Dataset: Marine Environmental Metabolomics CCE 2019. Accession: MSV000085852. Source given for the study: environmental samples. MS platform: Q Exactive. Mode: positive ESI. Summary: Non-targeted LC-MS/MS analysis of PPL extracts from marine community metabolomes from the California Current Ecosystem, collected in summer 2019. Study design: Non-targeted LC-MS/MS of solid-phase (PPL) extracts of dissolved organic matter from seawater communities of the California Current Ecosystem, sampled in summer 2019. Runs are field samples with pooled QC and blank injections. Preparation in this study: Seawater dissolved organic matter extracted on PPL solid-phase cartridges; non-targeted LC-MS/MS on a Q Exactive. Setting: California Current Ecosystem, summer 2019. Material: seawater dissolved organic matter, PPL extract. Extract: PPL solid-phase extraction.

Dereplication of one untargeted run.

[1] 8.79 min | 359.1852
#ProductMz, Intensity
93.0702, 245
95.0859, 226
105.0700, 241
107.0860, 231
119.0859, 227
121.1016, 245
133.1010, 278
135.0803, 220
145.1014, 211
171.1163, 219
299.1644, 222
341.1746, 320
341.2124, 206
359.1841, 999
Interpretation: The ion is C21H27O5+.
Annotated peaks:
- 359.1841: C21H27O5+ (precursor)
- 341.1746: C21H25O4+ loss of H2O
- 299.1644: C19H23O3+ loss of C2H4O2
- 119.0859: C9H11+
- 107.0860: C8H11+
- 105.0700: C8H9+
- 95.0859: C7H11+
- 93.0702: C7H9+

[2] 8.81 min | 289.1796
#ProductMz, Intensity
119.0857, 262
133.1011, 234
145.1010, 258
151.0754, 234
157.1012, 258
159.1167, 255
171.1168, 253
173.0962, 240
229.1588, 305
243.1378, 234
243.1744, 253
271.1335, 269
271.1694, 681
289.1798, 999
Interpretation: The ion is C18H25O3+.
Annotated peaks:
- 289.1798: C18H25O3+ (precursor)
- 271.1694: C18H23O2+ loss of H2O
- 243.1744: C17H23O+ loss of CH2O2
- 243.1378: C16H19O2+ loss of C2H6O
- 229.1588: C16H21O+ loss of C2H4O2
- 171.1168: C13H15+
- 151.0754: C9H11O2+
- 119.0857: C9H11+

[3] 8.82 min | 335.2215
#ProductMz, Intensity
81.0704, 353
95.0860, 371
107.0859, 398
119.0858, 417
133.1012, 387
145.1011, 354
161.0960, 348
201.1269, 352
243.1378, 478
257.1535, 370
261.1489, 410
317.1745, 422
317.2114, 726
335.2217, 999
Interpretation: The ion is C20H31O4+.
Annotated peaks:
- 335.2217: C20H31O4+ (precursor)
- 317.2114: C20H29O3+ loss of H2O
- 261.1489: C16H21O3+ loss of C4H10O
- 257.1535: C17H21O2+ loss of C3H10O2
- 119.0858: C9H11+
- 107.0859: C8H11+
- 95.0860: C7H11+
- 81.0704: C6H9+

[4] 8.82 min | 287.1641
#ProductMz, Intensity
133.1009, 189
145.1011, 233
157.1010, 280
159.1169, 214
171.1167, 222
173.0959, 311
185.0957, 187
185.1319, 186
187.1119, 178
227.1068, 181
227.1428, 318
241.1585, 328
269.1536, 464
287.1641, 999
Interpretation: The ion is C18H23O3+.
Annotated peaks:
- 287.1641: C18H23O3+ (precursor)
- 269.1536: C18H21O2+ loss of H2O
- 241.1585: C17H21O+ loss of CH2O2
- 227.1428: C16H19O+ loss of C2H4O2
- 227.1068: C15H15O2+ loss of C3H8O
- 187.1119: C13H15O+
- 185.0957: C13H13O+
- 171.1167: C13H15+

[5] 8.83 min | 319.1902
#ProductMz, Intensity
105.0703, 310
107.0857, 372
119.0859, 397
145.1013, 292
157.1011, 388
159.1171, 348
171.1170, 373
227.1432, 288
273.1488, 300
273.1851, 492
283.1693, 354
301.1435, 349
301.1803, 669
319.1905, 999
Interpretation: The ion is C19H27O4+.
Annotated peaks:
- 319.1905: C19H27O4+ (precursor)
- 301.1803: C19H25O3+ loss of H2O
- 283.1693: C19H23O2+ loss of 2 H2O
- 273.1851: C18H25O2+ loss of CH2O2
- 273.1488: C17H21O3+ loss of C2H6O
- 227.1432: C16H19O+ loss of C3H8O3
- 171.1170: C13H15+
- 119.0859: C9H11+
- 107.0857: C8H11+
- 105.0703: C8H9+

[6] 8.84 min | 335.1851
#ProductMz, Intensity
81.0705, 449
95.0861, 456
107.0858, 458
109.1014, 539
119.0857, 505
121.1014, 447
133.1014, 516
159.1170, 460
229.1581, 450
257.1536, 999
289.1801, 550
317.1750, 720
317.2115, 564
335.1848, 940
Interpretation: The ion is C19H27O5+.
Annotated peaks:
- 335.1848: C19H27O5+ (precursor)
- 317.1750: C19H25O4+ loss of H2O
- 289.1801: C18H25O3+ loss of CH2O2
- 257.1536: C17H21O2+ loss of C2H6O3
- 119.0857: C9H11+
- 109.1014: C8H13+
- 107.0858: C8H11+
- 95.0861: C7H11+
- 81.0705: C6H9+

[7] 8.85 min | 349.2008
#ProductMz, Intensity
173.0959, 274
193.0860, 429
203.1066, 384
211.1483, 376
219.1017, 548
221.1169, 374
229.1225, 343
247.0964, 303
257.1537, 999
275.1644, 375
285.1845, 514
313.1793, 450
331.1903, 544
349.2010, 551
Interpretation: Likely formula C20H28O5 ([M+H]+, ion C20H29O5+).
Annotated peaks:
- 349.2010: C20H29O5+ (precursor)
- 331.1903: C20H27O4+ loss of H2O
- 275.1644: C17H23O3+ loss of C3H6O2
- 257.1537: C17H21O2+ loss of C3H8O3
- 247.0964: C14H15O4+
- 229.1225: C15H17O2+
- 221.1169: C13H17O3+
- 219.1017: C13H15O3+
- 211.1483: C16H19+
- 203.1066: C13H15O2+
- 193.0860: C11H13O3+

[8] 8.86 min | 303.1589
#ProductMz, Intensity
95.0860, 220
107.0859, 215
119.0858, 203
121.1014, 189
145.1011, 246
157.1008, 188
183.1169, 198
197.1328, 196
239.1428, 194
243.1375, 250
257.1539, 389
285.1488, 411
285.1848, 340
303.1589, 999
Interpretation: The ion is C18H23O4+.
Annotated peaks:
- 303.1589: C18H23O4+ (precursor)
- 285.1488: C18H21O3+ loss of H2O
- 257.1539: C17H21O2+ loss of CH2O2
- 239.1428: C17H19O+ loss of CH2O2 + H2O
- 197.1328: C15H17+
- 183.1169: C14H15+
- 119.0858: C9H11+
- 107.0859: C8H11+
- 95.0860: C7H11+

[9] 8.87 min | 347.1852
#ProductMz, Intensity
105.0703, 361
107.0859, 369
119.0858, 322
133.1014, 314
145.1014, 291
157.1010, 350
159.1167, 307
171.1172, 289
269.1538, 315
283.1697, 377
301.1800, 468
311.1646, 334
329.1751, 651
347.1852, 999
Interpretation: The ion is C20H27O5+.
Annotated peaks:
- 347.1852: C20H27O5+ (precursor)
- 329.1751: C20H25O4+ loss of H2O
- 311.1646: C20H23O3+ loss of 2 H2O
- 301.1800: C19H25O3+ loss of CH2O2
- 283.1697: C19H23O2+ loss of CH2O2 + H2O
- 269.1538: C18H21O2+ loss of C2H6O3
- 171.1172: C13H15+
- 119.0858: C9H11+
- 107.0859: C8H11+
- 105.0703: C8H9+

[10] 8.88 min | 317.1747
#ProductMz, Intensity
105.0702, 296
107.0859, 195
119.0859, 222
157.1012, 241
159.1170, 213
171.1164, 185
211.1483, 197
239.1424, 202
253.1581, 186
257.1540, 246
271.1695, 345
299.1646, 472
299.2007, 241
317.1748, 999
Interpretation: The ion is C19H25O4+.
Annotated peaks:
- 317.1748: C19H25O4+ (precursor)
- 299.1646: C19H23O3+ loss of H2O
- 271.1695: C18H23O2+ loss of CH2O2
- 257.1540: C17H21O2+ loss of C2H4O2
- 211.1483: C16H19+
- 171.1164: C13H15+
- 119.0859: C9H11+
- 107.0859: C8H11+
- 105.0702: C8H9+

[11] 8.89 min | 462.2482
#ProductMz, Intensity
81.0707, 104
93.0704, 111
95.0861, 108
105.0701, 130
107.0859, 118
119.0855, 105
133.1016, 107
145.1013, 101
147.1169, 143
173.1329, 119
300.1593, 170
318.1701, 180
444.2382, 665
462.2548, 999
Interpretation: No confident match or formula.

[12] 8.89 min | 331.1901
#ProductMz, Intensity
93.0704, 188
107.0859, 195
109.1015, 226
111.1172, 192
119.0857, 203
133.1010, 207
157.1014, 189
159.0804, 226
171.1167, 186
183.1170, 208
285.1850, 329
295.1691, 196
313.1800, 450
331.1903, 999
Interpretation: The ion is C20H27O4+.
Annotated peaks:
- 331.1903: C20H27O4+ (precursor)
- 313.1800: C20H25O3+ loss of H2O
- 295.1691: C20H23O2+ loss of 2 H2O
- 285.1850: C19H25O2+ loss of CH2O2
- 183.1170: C14H15+
- 171.1167: C13H15+
- 159.0804: C11H11O+
- 119.0857: C9H11+
- 111.1172: C8H15+
- 109.1015: C8H13+
- 107.0859: C8H11+
- 93.0704: C7H9+

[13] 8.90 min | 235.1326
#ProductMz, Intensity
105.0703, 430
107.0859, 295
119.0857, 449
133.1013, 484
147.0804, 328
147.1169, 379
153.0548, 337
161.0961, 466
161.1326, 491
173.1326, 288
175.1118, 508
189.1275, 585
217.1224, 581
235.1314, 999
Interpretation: Unknown.

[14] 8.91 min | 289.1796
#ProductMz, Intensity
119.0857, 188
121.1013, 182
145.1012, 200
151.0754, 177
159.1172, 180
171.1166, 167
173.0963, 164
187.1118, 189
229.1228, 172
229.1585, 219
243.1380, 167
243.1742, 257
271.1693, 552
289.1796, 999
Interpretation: The ion is C18H25O3+.
Annotated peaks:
- 289.1796: C18H25O3+ (precursor)
- 271.1693: C18H23O2+ loss of H2O
- 243.1742: C17H23O+ loss of CH2O2
- 243.1380: C16H19O2+ loss of C2H6O
- 229.1585: C16H21O+ loss of C2H4O2
- 229.1228: C15H17O2+ loss of C3H8O
- 187.1118: C13H15O+
- 171.1166: C13H15+
- 151.0754: C9H11O2+
- 119.0857: C9H11+

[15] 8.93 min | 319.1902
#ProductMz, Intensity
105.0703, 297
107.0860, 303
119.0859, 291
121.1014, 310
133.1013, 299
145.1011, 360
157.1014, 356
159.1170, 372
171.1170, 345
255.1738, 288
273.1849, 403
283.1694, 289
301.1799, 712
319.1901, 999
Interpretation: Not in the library, but it fragments like parthenolide (C=C1C(=O)OC2C1CCC(C)=CCCC1(C)OC21) offset by +70.0419 = +C4H6O. Likely C19H26O4, observed as [M+H]+. The link is tentative.
Annotated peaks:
- 319.1901: C19H27O4+ (precursor)
- 301.1799: C19H25O3+ loss of H2O
- 283.1694: C19H23O2+ loss of 2 H2O
- 273.1849: C18H25O2+ loss of CH2O2
- 171.1170: C13H15+
- 119.0859: C9H11+
- 107.0860: C8H11+
- 105.0703: C8H9+

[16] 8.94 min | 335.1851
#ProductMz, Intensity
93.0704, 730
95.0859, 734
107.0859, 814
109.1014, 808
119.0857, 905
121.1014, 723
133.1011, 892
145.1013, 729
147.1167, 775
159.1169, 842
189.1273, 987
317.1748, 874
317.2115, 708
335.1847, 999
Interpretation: The ion is C19H27O5+.
Annotated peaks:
- 335.1847: C19H27O5+ (precursor)
- 317.1748: C19H25O4+ loss of H2O
- 189.1273: C13H17O+
- 147.1167: C11H15+
- 119.0857: C9H11+
- 109.1014: C8H13+
- 107.0859: C8H11+
- 95.0859: C7H11+
- 93.0704: C7H9+

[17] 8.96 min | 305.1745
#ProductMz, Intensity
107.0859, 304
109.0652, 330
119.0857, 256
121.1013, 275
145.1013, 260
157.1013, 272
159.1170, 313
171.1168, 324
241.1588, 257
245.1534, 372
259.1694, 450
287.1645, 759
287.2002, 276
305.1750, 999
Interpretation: The ion is C18H25O4+.
Annotated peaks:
- 305.1750: C18H25O4+ (precursor)
- 287.1645: C18H23O3+ loss of H2O
- 259.1694: C17H23O2+ loss of CH2O2
- 245.1534: C16H21O2+ loss of C2H4O2
- 241.1588: C17H21O+ loss of CH2O2 + H2O
- 171.1168: C13H15+
- 119.0857: C9H11+
- 109.0652: C7H9O+
- 107.0859: C8H11+

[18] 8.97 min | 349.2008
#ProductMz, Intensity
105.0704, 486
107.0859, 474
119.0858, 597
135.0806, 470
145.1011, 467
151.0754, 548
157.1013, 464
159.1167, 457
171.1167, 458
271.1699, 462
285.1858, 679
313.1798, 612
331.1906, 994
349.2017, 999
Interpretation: The ion is C20H29O5+.
Annotated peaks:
- 349.2017: C20H29O5+ (precursor)
- 331.1906: C20H27O4+ loss of H2O
- 313.1798: C20H25O3+ loss of 2 H2O
- 285.1858: C19H25O2+ loss of CH2O2 + H2O
- 271.1699: C18H23O2+ loss of C2H6O3
- 171.1167: C13H15+
- 151.0754: C9H11O2+
- 119.0858: C9H11+
- 107.0859: C8H11+
- 105.0704: C8H9+

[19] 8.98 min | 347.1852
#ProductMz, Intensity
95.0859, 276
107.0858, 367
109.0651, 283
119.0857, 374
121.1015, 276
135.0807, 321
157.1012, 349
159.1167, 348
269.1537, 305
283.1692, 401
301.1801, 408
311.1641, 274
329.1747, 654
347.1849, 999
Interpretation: The ion is C20H27O5+.
Annotated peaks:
- 347.1849: C20H27O5+ (precursor)
- 329.1747: C20H25O4+ loss of H2O
- 311.1641: C20H23O3+ loss of 2 H2O
- 301.1801: C19H25O3+ loss of CH2O2
- 283.1692: C19H23O2+ loss of CH2O2 + H2O
- 269.1537: C18H21O2+ loss of C2H6O3
- 119.0857: C9H11+
- 109.0651: C7H9O+
- 107.0858: C8H11+
- 95.0859: C7H11+

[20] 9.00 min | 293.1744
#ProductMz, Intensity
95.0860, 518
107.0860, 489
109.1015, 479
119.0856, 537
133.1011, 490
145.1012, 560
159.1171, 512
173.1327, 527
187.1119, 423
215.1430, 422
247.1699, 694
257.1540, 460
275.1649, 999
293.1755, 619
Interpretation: Level 3: related to the [M+H]+ ion of parthenolide, C=C1C(=O)OC2C1CCC(C)=CCCC1(C)OC21, with +C2H4O (+44.0262 Da). Likely C17H24O4, observed as [M+H]+. Treat the relationship as a lead only.
Annotated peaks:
- 293.1755: C17H25O4+ (precursor)
- 275.1649: C17H23O3+ loss of H2O
- 257.1540: C17H21O2+ loss of 2 H2O
- 247.1699: C16H23O2+ loss of CH2O2
- 215.1430: C15H19O+ loss of C2H6O3
- 187.1119: C13H15O+
- 119.0856: C9H11+
- 109.1015: C8H13+
- 107.0860: C8H11+
- 95.0860: C7H11+

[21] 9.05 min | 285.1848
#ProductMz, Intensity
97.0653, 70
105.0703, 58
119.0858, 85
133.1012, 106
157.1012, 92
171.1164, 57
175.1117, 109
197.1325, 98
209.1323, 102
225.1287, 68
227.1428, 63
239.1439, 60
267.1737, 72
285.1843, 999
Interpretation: The ion is C19H25O2+.
Chance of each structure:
- Androsta-4,6-diene-3,17-dione, CC12CCC3C(C=CC4=CC(=O)CCC43C)C1CCC2=O as [M+H]+, p=0.25
- 6beta-hydroxyandrost-4-ene-3,17-dione, CC12CCC3C(CC(O)C4=CC(=O)CCC43C)C1CCC2=O as [M+H-H2O]+, p=0.04
- CC12CCC3C4(C)CCC(=O)C=C4CCC3(O)C1CCC2=O as [M+H-H2O]+, p=0.03
- something else, p=0.68
Annotated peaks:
- 285.1843: C19H25O2+ (precursor)
- 239.1439: C17H19O+ loss of C2H6O
- 227.1428: C16H19O+ loss of C3H6O
- 225.1287: C16H17O+ loss of C3H8O
- 209.1323: C16H17+ loss of C3H8O2
- 197.1325: C15H17+ loss of C4H8O2
- 175.1117: C12H15O+
- 171.1164: C13H15+
- 119.0858: C9H11+
- 105.0703: C8H9+
- 97.0653: C6H9O+

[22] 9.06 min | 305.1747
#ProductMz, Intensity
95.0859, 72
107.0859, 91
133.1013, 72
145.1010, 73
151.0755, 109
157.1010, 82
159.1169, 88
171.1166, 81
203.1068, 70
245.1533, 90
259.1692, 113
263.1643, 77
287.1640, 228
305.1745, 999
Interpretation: The ion is C18H25O4+.
Annotated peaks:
- 305.1745: C18H25O4+ (precursor)
- 287.1640: C18H23O3+ loss of H2O
- 263.1643: C16H23O3+ loss of C2H2O
- 259.1692: C17H23O2+ loss of CH2O2
- 245.1533: C16H21O2+ loss of C2H4O2
- 203.1068: C13H15O2+
- 171.1166: C13H15+
- 151.0755: C9H11O2+
- 107.0859: C8H11+
- 95.0859: C7H11+

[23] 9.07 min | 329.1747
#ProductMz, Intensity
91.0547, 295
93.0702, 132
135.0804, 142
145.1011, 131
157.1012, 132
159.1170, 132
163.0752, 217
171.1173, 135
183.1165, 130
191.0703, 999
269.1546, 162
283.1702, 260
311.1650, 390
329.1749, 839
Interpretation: The ion is C20H25O4+.
Annotated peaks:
- 329.1749: C20H25O4+ (precursor)
- 311.1650: C20H23O3+ loss of H2O
- 283.1702: C19H23O2+ loss of CH2O2
- 269.1546: C18H21O2+ loss of C2H4O2
- 191.0703: C11H11O3+
- 183.1165: C14H15+
- 171.1173: C13H15+
- 163.0752: C10H11O2+
- 93.0702: C7H9+
- 91.0547: C7H7+

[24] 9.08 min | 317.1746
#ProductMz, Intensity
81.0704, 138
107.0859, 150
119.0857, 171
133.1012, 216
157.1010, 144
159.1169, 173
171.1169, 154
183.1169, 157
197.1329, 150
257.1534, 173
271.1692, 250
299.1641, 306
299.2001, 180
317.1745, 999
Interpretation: The ion is C19H25O4+.
Annotated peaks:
- 317.1745: C19H25O4+ (precursor)
- 299.1641: C19H23O3+ loss of H2O
- 271.1692: C18H23O2+ loss of CH2O2
- 257.1534: C17H21O2+ loss of C2H4O2
- 197.1329: C15H17+
- 183.1169: C14H15+
- 171.1169: C13H15+
- 119.0857: C9H11+
- 107.0859: C8H11+
- 81.0704: C6H9+

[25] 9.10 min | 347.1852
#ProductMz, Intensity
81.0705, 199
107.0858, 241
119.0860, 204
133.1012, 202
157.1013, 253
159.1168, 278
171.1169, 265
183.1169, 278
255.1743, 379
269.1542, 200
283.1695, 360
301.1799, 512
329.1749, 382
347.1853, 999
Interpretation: The ion is C20H27O5+.
Annotated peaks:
- 347.1853: C20H27O5+ (precursor)
- 329.1749: C20H25O4+ loss of H2O
- 301.1799: C19H25O3+ loss of CH2O2
- 283.1695: C19H23O2+ loss of CH2O2 + H2O
- 269.1542: C18H21O2+ loss of C2H6O3
- 255.1743: C18H23O+ loss of C2H4O4
- 183.1169: C14H15+
- 171.1169: C13H15+
- 119.0860: C9H11+
- 107.0858: C8H11+
- 81.0705: C6H9+

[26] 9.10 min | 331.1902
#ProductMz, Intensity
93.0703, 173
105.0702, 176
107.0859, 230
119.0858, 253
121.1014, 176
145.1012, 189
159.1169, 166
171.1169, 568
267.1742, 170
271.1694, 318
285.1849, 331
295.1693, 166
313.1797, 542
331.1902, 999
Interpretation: The ion is C20H27O4+.
Annotated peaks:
- 331.1902: C20H27O4+ (precursor)
- 313.1797: C20H25O3+ loss of H2O
- 295.1693: C20H23O2+ loss of 2 H2O
- 285.1849: C19H25O2+ loss of CH2O2
- 271.1694: C18H23O2+ loss of C2H4O2
- 267.1742: C19H23O+ loss of CH2O2 + H2O
- 171.1169: C13H15+
- 119.0858: C9H11+
- 107.0859: C8H11+
- 105.0702: C8H9+
- 93.0703: C7H9+

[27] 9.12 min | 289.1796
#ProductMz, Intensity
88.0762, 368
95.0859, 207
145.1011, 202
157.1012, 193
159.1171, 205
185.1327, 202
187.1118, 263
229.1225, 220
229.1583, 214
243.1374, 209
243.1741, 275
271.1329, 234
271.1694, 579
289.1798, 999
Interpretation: The ion is C18H25O3+.
Annotated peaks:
- 289.1798: C18H25O3+ (precursor)
- 271.1694: C18H23O2+ loss of H2O
- 243.1741: C17H23O+ loss of CH2O2
- 229.1583: C16H21O+ loss of C2H4O2
- 229.1225: C15H17O2+ loss of C3H8O
- 187.1118: C13H15O+
- 185.1327: C14H17+
- 95.0859: C7H11+

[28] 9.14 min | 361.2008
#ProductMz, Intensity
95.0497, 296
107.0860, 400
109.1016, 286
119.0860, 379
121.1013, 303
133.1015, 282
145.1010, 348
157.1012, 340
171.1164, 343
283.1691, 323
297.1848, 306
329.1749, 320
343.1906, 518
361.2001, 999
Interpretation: The ion is C21H29O5+.
Annotated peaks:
- 361.2001: C21H29O5+ (precursor)
- 343.1906: C21H27O4+ loss of H2O
- 329.1749: C20H25O4+ loss of CH4O
- 297.1848: C20H25O2+ loss of CH2O2 + H2O
- 283.1691: C19H23O2+ loss of C2H6O3
- 171.1164: C13H15+
- 119.0860: C9H11+
- 109.1016: C8H13+
- 107.0860: C8H11+
- 95.0497: C6H7O+

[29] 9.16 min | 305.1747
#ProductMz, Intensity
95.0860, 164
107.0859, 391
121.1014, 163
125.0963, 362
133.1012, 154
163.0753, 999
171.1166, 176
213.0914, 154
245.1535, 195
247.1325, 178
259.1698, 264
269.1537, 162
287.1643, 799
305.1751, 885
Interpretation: The ion is C18H25O4+.
Annotated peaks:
- 305.1751: C18H25O4+ (precursor)
- 287.1643: C18H23O3+ loss of H2O
- 269.1537: C18H21O2+ loss of 2 H2O
- 259.1698: C17H23O2+ loss of CH2O2
- 245.1535: C16H21O2+ loss of C2H4O2
- 171.1166: C13H15+
- 163.0753: C10H11O2+
- 125.0963: C8H13O+
- 107.0859: C8H11+
- 95.0860: C7H11+

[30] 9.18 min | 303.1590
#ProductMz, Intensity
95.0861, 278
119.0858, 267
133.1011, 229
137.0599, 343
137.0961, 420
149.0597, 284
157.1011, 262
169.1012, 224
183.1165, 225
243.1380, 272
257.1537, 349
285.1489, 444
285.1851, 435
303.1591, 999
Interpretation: The ion is C18H23O4+.
Annotated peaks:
- 303.1591: C18H23O4+ (precursor)
- 285.1489: C18H21O3+ loss of H2O
- 257.1537: C17H21O2+ loss of CH2O2
- 243.1380: C16H19O2+ loss of C2H4O2
- 183.1165: C14H15+
- 169.1012: C13H13+
- 149.0597: C9H9O2+
- 137.0961: C9H13O+
- 137.0599: C8H9O2+
- 119.0858: C9H11+
- 95.0861: C7H11+

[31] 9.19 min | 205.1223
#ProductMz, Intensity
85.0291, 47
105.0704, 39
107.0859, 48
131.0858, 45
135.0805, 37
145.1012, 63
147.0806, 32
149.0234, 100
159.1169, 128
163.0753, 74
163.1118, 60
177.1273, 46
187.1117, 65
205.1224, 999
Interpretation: The ion is C13H17O2+.
Annotated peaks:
- 205.1224: C13H17O2+ (precursor)
- 187.1117: C13H15O+ loss of H2O
- 177.1273: C12H17O+ loss of CO
- 163.1118: C11H15O+ loss of C2H2O
- 163.0753: C10H11O2+ loss of C3H6
- 147.0806: C10H11O+ loss of C3H6O
- 131.0858: C10H11+ loss of C3H6O2
- 107.0859: C8H11+ loss of C5H6O2
- 105.0704: C8H9+
- 85.0291: C4H5O2+

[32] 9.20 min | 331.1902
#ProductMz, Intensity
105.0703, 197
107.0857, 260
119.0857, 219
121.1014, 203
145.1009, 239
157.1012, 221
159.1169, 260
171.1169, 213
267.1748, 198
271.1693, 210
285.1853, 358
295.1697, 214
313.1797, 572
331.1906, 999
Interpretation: The ion is C20H27O4+.
Annotated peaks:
- 331.1906: C20H27O4+ (precursor)
- 313.1797: C20H25O3+ loss of H2O
- 295.1697: C20H23O2+ loss of 2 H2O
- 285.1853: C19H25O2+ loss of CH2O2
- 271.1693: C18H23O2+ loss of C2H4O2
- 267.1748: C19H23O+ loss of CH2O2 + H2O
- 171.1169: C13H15+
- 119.0857: C9H11+
- 107.0857: C8H11+
- 105.0703: C8H9+

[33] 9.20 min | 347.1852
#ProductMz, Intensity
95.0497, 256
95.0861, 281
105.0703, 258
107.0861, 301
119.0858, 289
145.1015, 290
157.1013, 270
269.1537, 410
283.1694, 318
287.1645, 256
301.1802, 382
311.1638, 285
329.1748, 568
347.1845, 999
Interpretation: The ion is C20H27O5+.
Annotated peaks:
- 347.1845: C20H27O5+ (precursor)
- 329.1748: C20H25O4+ loss of H2O
- 301.1802: C19H25O3+ loss of CH2O2
- 287.1645: C18H23O3+ loss of C2H4O2
- 283.1694: C19H23O2+ loss of CH2O2 + H2O
- 269.1537: C18H21O2+ loss of C2H6O3
- 119.0858: C9H11+
- 107.0861: C8H11+
- 105.0703: C8H9+
- 95.0861: C7H11+
- 95.0497: C6H7O+
